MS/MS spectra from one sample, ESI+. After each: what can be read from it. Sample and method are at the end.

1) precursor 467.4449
msms = {71.088: 36, 121.102: (45, "C9H13+"), 135.115: 44, 247.241: (168, "C18H31+"), 265.253: (419, "C18H33O+"), 308.310: 40, 309.279: (999, "C20H37O2+"), 327.287: (468, "C20H39O3+"), 467.447: (450, "C30H59O3+ (precursor)")}
Ion formula probably C30H59O3+. Confidence 0.76. RT = 7.9 min

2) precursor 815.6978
msms = {86.097: 10, 125.000: (27, "C2H6O4P+"), 184.072: (346, "C5H15NO4P+"), 185.074: 14, 797.684: 22, 813.092: 42, 815.696: (999, "C47H96N2O6P+ (precursor)")}
Lipid: SM 42:1;O2 (C47H95N2O6P, [M+H]+). Only the total of carbons and double bonds is known. RT = 7.8 min

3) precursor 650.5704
msms = {191.180: 35, 257.226: (86, "C19H29+"), 275.237: (159, "C19H31O+"), 289.253: (44, "C20H33O+"), 327.289: (256, "C20H39O3+"), 341.305: (999, "C21H41O3+"), 349.273: (189, "C22H37O3+"), 363.290: (51, "C23H39O3+"), 615.533: (445, "C40H71O4+ loss of H2O + NH3"), 632.630: 31, 633.542: (224, "C40H73O5+ loss of NH3"), 650.571: (830, "C40H76NO5+ (precursor)")}
diacylglycerol; DG 18:0_19:3; C40H72O5; [M+NH4]+. RT = 8.2 min

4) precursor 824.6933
msms = {184.072: 63, 264.269: (91, "C18H34N+"), 278.285: (103, "C19H36N+"), 397.369: (63, "C25H49O3+"), 619.600: (67, "C41H79O3+"), 626.615: 128, 641.587: 45, 644.632: (446, "C43H82NO2+"), 662.639: 74, 683.593: 703, 765.576: 471, 806.684: (999, "C49H92NO7+ loss of H2O")}
Ion C49H94NO8+, likely [M+H]+ of C49H93NO8; structure open. Confidence 0.93. RT = 8.1 min

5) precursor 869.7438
msms = {184.072: 999, 185.077: 42, 493.398: 46, 494.394: 277, 587.448: 66, 615.483: (76, "C34H68N2O5P+"), 810.599: 44, 811.580: 49, 811.630: 107, 834.694: 89, 851.707: (120, "C51H98NO6P+•"), 851.756: 45}
[M+H]+ of SM 46:2;O2, C51H101N2O6P (rule-based lipid annotation). Only the total of carbons and double bonds is known. RT = 8.5 min

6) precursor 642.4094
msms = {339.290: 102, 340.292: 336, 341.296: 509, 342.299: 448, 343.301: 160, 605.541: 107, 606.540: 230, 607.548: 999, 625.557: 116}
No confident match or formula. RT = 8.0 min

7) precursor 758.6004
msms = {184.074: (999, "C5H15NO4P+"), 311.259: (154, "C19H35O3+"), 339.290: (775, "C21H39O3+"), 420.325: (470, "C22H47NO4P+"), 448.356: (117, "C24H51NO4P+"), 462.295: (51, "C23H45NO6P+"), 617.587: (253, "C41H77O3+"), 740.588: 61, 756.160: 39}
Composition C43H85NO7P+; not identified further. Confidence 0.97. RT = 8.2 min

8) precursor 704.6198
msms = {184.072: (161, "C9H12O4+•"), 285.260: 47, 327.291: (87, "C20H39O3+"), 339.295: 42, 353.304: (52, "C22H41O3+"), 355.304: 58, 363.291: 37, 367.323: 127, 368.362: 33, 377.299: 53, 377.314: 46, 381.323: 40, 391.319: (66, "C25H43O3+"), 405.336: (49, "C26H45O3+"), 606.549: 42, 669.579: (999, "C44H77O4+ loss of H2O + NH3"), 687.589: (625, "C44H79O5+ loss of NH3"), 704.620: (772, "C44H82NO5+ (precursor)")}
Ion C44H82NO5+, likely [M+NH4]+ of C44H78O5; structure open. Likely class: Glycerolipids. Confidence 0.95. RT = 8.6 min

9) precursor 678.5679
msms = {145.087: 11, 263.236: (15, "C18H31O+"), 339.290: (14, "C21H39O3+"), 353.300: 12, 354.309: 45, 355.313: 14, 356.315: (18, "C21H42NO3+"), 368.315: (12, "C22H42NO3+"), 378.306: 15, 379.284: (57, "C23H39O4+"), 381.301: (210, "C23H41O4+"), 407.314: (126, "C25H43O4+"), 409.331: (92, "C25H45O4+"), 573.489: (188, "C37H65O4+"), 642.558: 12, 642.625: 15, 643.555: (128, "C41H73NO4+•"), 660.653: 40, 661.434: 14, 661.462: 19, 661.562: (95, "C41H75NO5+•"), 678.567: (999, "C41H76NO6+ (precursor)")}
Composition C41H76NO6+; not identified further. Confidence 0.96. RT = 8.2 min

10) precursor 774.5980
msms = {184.073: (149, "C5H15NO4P+"), 633.580: (999, "C41H77O4+")}
Composition C43H85NO8P+; not identified further. Confidence 1.00. RT = 7.9 min

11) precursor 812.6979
msms = {184.072: 59, 264.268: (217, "C18H34N+"), 614.622: 119, 632.632: (420, "C42H82NO2+"), 650.643: 77, 794.683: (999, "C48H92NO7+ loss of H2O"), 812.691: (558, "C48H94NO8+ (precursor)")}
Level 3: C48H93NO8 | [M+H]+ | HexCer 18:1;O2/24:0 or isomer. RT = 8.4 min

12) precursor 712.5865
msms = {241.192: 23, 321.257: (34, "C24H33+"), 339.286: 327, 361.276: 26, 363.286: 20, 365.303: (25, "C23H41O3+"), 389.304: (54, "C25H41O3+"), 391.320: (65, "C25H43O3+"), 413.304: (90, "C27H41O3+"), 439.342: (27, "C26H47O5+"), 467.367: 20, 677.551: (523, "C45H73O4+ loss of H2O + NH3"), 695.558: (510, "C45H75O5+ loss of NH3"), 712.586: (999, "C45H78NO5+ (precursor)")}
Ion C45H78NO5+, likely [M+NH4]+ of C45H74O5; structure open. Confidence 0.97. RT = 7.9 min

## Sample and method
Species: Homo sapiens
Study design: Lipidomics of HuH-7_Lok liver cells with stable overexpression of NAFLD-associated genes (TM6SF2 wild type and E167K variant) or antisense knockdown, grown in delipidated serum medium and loaded with oleic acid. The design compares variant and wild-type overexpression with vector controls, and knockdown with scrambled controls.
Run details: treatment: BSA-oleic acid; genotype: LOC antisense knockdown; time: 24 hours; method: positive mode QTOF; material: cells; strain: HuH-7_Lok; dose: 200 uM; medium: delipidated serum DMEM
Study: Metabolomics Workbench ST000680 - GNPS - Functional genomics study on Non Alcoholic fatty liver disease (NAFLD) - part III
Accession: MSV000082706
